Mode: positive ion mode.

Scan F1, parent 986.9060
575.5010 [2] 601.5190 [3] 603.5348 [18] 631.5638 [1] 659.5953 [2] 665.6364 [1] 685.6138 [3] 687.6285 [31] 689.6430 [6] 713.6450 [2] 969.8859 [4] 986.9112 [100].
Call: Best ion formula, uncertain: C63H120NO6+. Observed at 11.2 min.
Fragment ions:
  575.5010: C37H67O4+
  601.5190: C39H69O4+
  603.5348: C39H71O4+
  631.5638: C41H75O4+
  659.5953: C43H79O4+
  685.6138: C45H81O4+
  687.6285: C45H83O4+
  689.6430: C45H85O4+
  713.6450: C47H85O4+
  969.8859: C63H117O6+ (NH3 lost)
  986.9112: C63H120NO6+ precursor

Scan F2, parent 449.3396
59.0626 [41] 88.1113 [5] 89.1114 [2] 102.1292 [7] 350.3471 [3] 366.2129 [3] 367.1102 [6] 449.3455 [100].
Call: Unassigned. Observed at 11.2 min.

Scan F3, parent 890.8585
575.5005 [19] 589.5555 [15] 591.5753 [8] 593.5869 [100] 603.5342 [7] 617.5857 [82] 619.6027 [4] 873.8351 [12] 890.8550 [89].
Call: Best ion formula, uncertain: C57H112NO5+. Observed at 11.2 min.
Fragment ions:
  589.5555: C39H73O3+
  593.5869: C39H77O3+
  617.5857: C41H77O3+
  619.6027: C41H79O3+
  890.8550: C57H112NO5+ precursor

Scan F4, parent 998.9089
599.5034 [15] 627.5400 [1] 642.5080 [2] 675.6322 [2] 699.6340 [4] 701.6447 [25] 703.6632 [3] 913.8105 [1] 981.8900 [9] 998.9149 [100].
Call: [M+NH4]+ of TG 61:4, C64H116O6 (rule-based lipid annotation). Observed at 11.3 min.
Fragment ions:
  599.5034: C39H67O4+
  675.6322: C44H83O4+
  701.6447: C46H85O4+
  703.6632: C46H87O4+
  981.8900: C64H117O6+ (NH3 lost)
  998.9149: C64H120NO6+ precursor

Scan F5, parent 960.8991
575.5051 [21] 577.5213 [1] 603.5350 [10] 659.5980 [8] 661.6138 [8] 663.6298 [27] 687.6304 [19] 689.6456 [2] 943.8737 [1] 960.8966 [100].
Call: Lipid: TG 58:2 (C61H114O6, [M+NH4]+). Sum composition; the individual chains are not resolved. Observed at 11.3 min.
Fragment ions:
  575.5051: C37H67O4+
  577.5213: C37H69O4+
  603.5350: C39H71O4+
  659.5980: C43H79O4+
  661.6138: C43H81O4+
  663.6298: C43H83O4+
  687.6304: C45H83O4+
  689.6456: C45H85O4+
  943.8737: C61H115O6+ (NH3 lost)
  960.8966: C61H118NO6+ precursor

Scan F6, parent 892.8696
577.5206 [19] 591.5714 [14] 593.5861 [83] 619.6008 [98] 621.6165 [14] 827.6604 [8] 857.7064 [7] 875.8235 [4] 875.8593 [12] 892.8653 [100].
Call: Best ion formula, uncertain: C57H114NO5+. Observed at 11.5 min.
Fragment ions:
  591.5714: C39H75O3+
  593.5861: C39H77O3+
  619.6008: C41H79O3+
  621.6165: C41H81O3+
  892.8653: C57H114NO5+ precursor

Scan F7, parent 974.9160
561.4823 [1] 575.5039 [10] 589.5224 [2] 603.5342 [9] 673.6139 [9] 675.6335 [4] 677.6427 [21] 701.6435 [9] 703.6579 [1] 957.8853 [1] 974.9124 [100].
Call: triacylglycerol; TG 59:2; C62H116O6; [M+NH4]+. Sum composition; the individual chains are not resolved. Observed at 11.5 min.
Fragment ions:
  575.5039: C37H67O4+
  589.5224: C38H69O4+
  603.5342: C39H71O4+
  673.6139: C44H81O4+
  677.6427: C44H85O4+
  701.6435: C46H85O4+
  703.6579: C46H87O4+
  957.8853: C62H117O6+ (NH3 lost)
  974.9124: C62H120NO6+ precursor

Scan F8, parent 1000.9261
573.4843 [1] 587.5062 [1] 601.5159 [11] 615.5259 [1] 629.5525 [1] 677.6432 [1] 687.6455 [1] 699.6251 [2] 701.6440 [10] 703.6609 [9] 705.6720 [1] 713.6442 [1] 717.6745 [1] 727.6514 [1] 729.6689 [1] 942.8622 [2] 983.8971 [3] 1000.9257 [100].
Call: [M+NH4]+ of TG 61:3, C64H118O6 (rule-based lipid annotation). Only the total of carbons and double bonds is known. Observed at 11.5 min.
Fragment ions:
  573.4843: C37H65O4+
  587.5062: C38H67O4+
  601.5159: C39H69O4+
  629.5525: C41H73O4+
  677.6432: C44H85O4+
  687.6455: C42H87O6+
  699.6251: C46H83O4+
  701.6440: C46H85O4+
  703.6609: C46H87O4+
  705.6720: C46H89O4+
  713.6442: C47H85O4+
  717.6745: C47H89O4+
  942.8622: C61H114O6+•
  983.8971: C64H119O6+ (NH3 lost)
  1000.9257: C64H122NO6+ precursor

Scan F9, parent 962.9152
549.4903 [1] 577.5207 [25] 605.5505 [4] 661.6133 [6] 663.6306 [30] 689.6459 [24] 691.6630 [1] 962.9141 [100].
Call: [M+NH4]+ of TG 58:1, C61H116O6 (rule-based lipid annotation). Observed at 11.5 min.
Fragment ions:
  549.4903: C35H65O4+
  577.5207: C37H69O4+
  605.5505: C39H73O4+
  661.6133: C43H81O4+
  663.6306: C43H83O4+
  689.6459: C45H85O4+
  691.6630: C45H87O4+
  962.9141: C61H120NO6+ precursor

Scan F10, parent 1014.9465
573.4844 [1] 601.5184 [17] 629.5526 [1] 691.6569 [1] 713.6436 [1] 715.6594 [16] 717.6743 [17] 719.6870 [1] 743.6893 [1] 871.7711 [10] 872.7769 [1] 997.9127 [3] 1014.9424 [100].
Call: Level 3: TG 62:3 | C65H120O6 | [M+NH4]+. Only the total of carbons and double bonds is known. Observed at 11.7 min.
Fragment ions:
  573.4844: C37H65O4+
  601.5184: C39H69O4+
  629.5526: C41H73O4+
  691.6569: C45H87O4+
  713.6436: C47H85O4+
  715.6594: C47H87O4+
  717.6743: C47H89O4+
  719.6870: C47H91O4+
  743.6893: C49H91O4+
  871.7711: C56H103O6+
  997.9127: C65H121O6+ (NH3 lost)
  1014.9424: C65H124NO6+ precursor

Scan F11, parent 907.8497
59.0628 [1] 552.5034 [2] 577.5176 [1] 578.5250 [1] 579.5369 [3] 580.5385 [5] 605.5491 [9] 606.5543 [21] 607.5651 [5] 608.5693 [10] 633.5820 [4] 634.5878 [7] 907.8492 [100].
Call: Formula only (level 4): C56H107NO6, [M+NH4]+. Observed at 11.7 min.
Fragment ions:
  579.5369: C37H71O4+
  607.5651: C39H75O4+
  907.8492: C56H111N2O6+ precursor

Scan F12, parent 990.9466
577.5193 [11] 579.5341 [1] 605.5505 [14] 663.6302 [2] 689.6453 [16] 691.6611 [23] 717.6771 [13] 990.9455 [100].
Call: Lipid: TG 60:1 (C63H120O6, [M+NH4]+). Only the total of carbons and double bonds is known. Observed at 11.8 min.
Fragment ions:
  577.5193: C37H69O4+
  579.5341: C37H71O4+
  605.5505: C39H73O4+
  663.6302: C43H83O4+
  689.6453: C45H85O4+
  691.6611: C45H87O4+
  717.6771: C47H89O4+
  990.9455: C63H124NO6+ precursor

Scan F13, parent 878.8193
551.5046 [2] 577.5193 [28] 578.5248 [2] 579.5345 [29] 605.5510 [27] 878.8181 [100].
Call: triacylglycerol; TG 52:1; C55H104O6; [M+NH4]+. Only the total of carbons and double bonds is known. Observed at 11.9 min.
Fragment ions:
  551.5046: C35H67O4+
  577.5193: C37H69O4+
  579.5345: C37H71O4+
  605.5510: C39H73O4+
  878.8181: C55H108NO6+ precursor

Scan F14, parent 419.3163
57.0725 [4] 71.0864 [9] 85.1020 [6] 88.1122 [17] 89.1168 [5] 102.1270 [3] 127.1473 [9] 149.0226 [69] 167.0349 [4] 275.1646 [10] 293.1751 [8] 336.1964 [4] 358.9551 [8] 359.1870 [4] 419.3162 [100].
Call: C26H43O4+; most likely C26H42O4 as [M+H]+. No structure assigned. Class: Benzene and substituted derivatives. Observed at 12.3 min.
Fragment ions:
  71.0864: C5H11+
  85.1020: C6H13+
  127.1473: C9H19+
  149.0226: C8H5O3+
  167.0349: C8H7O4+
  275.1646: C17H23O3+
  293.1751: C17H25O4+
  419.3162: C26H43O4+ precursor
Possible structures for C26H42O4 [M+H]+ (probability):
  Diisononyl phthalate, CC(C)CCCCCCOC(=O)c1ccccc1C(=O)OCCCCCCC(C)C, p=0.30
  Bis(3,5,5-trimethylhexyl) phthalate, CC(CCOC(=O)c1ccccc1C(=O)OCCC(C)CC(C)(C)C)CC(C)(C)C, p=0.09
  Dinonyl phthalate, CCCCCCCCCOC(=O)c1ccccc1C(=O)OCCCCCCCCC, p=0.04
  bis(4,6-dimethylheptyl) benzene-1,2-dicarboxylate, CC(C)CC(C)CCCOC(=O)c1ccccc1C(=O)OCCCC(C)CC(C)C, p=0.03
  something else, p=0.54

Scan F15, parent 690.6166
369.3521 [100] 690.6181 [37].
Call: Fragments are those of a cholesteryl ester. Mass fits CE 20:4, C47H76O2, as [M+NH4]+. Double-bond position and branching are not determined. Observed at 14.1 min.
Fragment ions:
  369.3521: C27H45+
  690.6181: C47H80NO2+ precursor

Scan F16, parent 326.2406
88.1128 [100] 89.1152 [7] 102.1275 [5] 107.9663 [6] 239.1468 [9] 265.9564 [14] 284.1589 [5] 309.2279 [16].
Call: Not annotated. Observed at 16.3 min.

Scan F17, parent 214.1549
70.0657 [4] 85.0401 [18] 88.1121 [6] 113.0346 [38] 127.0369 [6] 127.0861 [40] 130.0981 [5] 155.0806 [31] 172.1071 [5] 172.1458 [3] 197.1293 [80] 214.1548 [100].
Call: Best ion formula, uncertain: C10H20N3O2+. Observed at 17.9 min.
Fragment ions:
  70.0657: C4H8N+
  85.0401: C3H5N2O+
  88.1121: C5H14N+
  113.0346: C4H5N2O2+
  127.0861: C6H11N2O+ (C4H9NO lost)
  130.0981: C5H12N3O+ (C5H8O lost)
  155.0806: C7H11N2O2+ (C3H9N lost)
  172.1071: C7H14N3O2+ (C3H6 lost)
  197.1293: C10H17N2O2+ (NH3 lost)
  214.1548: C10H20N3O2+ precursor

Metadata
Organism: Rattus norvegicus
This injection: treatment: 8 weeks exercise training; time: 106 week of age; material: plasma; method: RP LC-QTOF; sex: Female; strain: high responder to training (HRT)
Project: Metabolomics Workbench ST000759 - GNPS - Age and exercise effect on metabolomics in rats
